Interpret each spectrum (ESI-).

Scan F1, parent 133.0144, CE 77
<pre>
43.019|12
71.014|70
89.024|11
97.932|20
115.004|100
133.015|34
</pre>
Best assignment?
Composition C4H5O5-; not identified further. Retention 11.4 min.
Peak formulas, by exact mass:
  43.019: C2H3O- loss of C2H2O4
  71.014: C3H3O2- loss of CH2O3
  89.024: C3H5O3- loss of CO2
  115.004: C4H3O4- loss of H2O
  133.015: C4H5O5- (precursor)

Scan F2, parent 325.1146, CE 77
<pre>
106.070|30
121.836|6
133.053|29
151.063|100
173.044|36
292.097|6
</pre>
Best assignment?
Unassigned. Retention 11.5 min.

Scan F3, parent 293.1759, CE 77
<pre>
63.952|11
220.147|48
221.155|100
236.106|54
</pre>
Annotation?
Ion C17H25O4-, likely [M-H]- of C17H26O4; structure open. Retention 11.5 min.
Peak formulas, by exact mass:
  220.147: C14H20O2-•
  221.155: C14H21O2- loss of C3H4O2
  236.106: C13H16O4-•
Possible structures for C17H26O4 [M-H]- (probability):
  CC(C)(C)C1=CC(O)(CCC(=O)O)C=C(C(C)(C)C)C1=O: 36%
  CCOC(=O)C1=CC(O)(C(C)(C)C)C(=O)C(C(C)(C)C)=C1: 4%
  (3,5-ditert-butyl-4-hydroxyphenyl) 3-hydroxypropanoate, CC(C)(C)c1cc(OC(=O)CCO)cc(C(C)(C)C)c1O: 4%
  not listed: 56%

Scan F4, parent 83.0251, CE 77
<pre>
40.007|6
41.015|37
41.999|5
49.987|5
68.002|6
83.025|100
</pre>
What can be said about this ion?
Ion C3H3N2O-, likely [M-H]- of C3H4N2O; structure open. Retention 11.4 min.
Peak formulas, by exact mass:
  41.999: CNO- loss of C2H3N
  68.002: C2N2O-•
  83.025: C3H3N2O- (precursor)
Possible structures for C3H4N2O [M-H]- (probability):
  N-cyanoacetamide, CC(=O)NC#N: 43%
  not listed: 57%

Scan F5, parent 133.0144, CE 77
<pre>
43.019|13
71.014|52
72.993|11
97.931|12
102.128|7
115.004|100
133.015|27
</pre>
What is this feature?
Composition C4H5O5-; not identified further. Retention 11.5 min.
Peak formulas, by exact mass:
  43.019: C2H3O- loss of C2H2O4
  71.014: C3H3O2- loss of CH2O3
  72.993: C2HO3- loss of C2H4O2
  115.004: C4H3O4- loss of H2O
  133.015: C4H5O5- (precursor)

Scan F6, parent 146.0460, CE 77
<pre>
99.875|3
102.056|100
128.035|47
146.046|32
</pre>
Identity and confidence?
Ion C5H8NO4-, likely [M-H]- of C5H9NO4; structure open. Retention 11.4 min.
Peak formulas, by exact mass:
  102.056: C4H8NO2- loss of CO2
  128.035: C5H6NO3- loss of H2O
  146.046: C5H8NO4- (precursor)
Possible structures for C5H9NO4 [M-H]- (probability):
  glutamic acid, NC(CCC(=O)O)C(=O)O: 14%
  threo-beta-Methylaspartic acid, CC(C(=O)O)C(N)C(=O)O: 6%
  not listed: 80%

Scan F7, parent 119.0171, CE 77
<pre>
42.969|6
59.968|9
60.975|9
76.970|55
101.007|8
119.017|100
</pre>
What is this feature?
Tentative composition C4H7O2S-. Likely class: Sulfonyls. Retention 11.4 min.
Peak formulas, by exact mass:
  60.975: CHOS- loss of C3H6O
  76.970: CHO2S- loss of C3H6
  101.007: C4H5OS- loss of H2O
  119.017: C4H7O2S- (precursor)

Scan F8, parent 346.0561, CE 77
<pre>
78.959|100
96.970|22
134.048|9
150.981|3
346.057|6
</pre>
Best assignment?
Composition C10H13N5O7P-; not identified further. Likely class: Purine nucleotides. Retention 11.4 min.
Peak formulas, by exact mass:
  78.959: O3P-
  96.970: H2O4P-
  134.048: C5H4N5-
  346.057: C10H13N5O7P- (precursor)

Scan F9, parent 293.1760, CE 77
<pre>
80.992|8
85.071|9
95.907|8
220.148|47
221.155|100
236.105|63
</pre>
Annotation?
Level 4: C17H25O4-. Retention 11.4 min.
Peak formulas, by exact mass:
  220.148: C14H20O2-•
  221.155: C14H21O2- loss of C3H4O2
  236.105: C13H16O4-•

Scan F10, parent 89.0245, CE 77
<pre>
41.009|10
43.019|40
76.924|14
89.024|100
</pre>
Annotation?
Composition C3H5O3-; not identified further. Retention 11.5 min.
Peak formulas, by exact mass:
  43.019: C2H3O- loss of CH2O2
  89.024: C3H5O3- (precursor)

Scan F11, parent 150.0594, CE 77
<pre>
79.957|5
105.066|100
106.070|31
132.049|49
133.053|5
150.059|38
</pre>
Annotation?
No annotation. Retention 11.5 min.

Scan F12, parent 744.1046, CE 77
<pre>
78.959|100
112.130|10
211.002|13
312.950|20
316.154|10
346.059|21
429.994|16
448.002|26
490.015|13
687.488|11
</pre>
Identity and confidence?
No annotation. Retention 11.4 min.

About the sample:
Species: Escherichia coli
Mass spectrometer: Thermo Orbitrap Exploris 240
Treatment: untreated growth control
Strain: clinical isolate
Time: 2 h
Material: bacterial cell pellet
Run details: timepoint: 2h; sample source: E coli bacteria medium supernatant
Dataset: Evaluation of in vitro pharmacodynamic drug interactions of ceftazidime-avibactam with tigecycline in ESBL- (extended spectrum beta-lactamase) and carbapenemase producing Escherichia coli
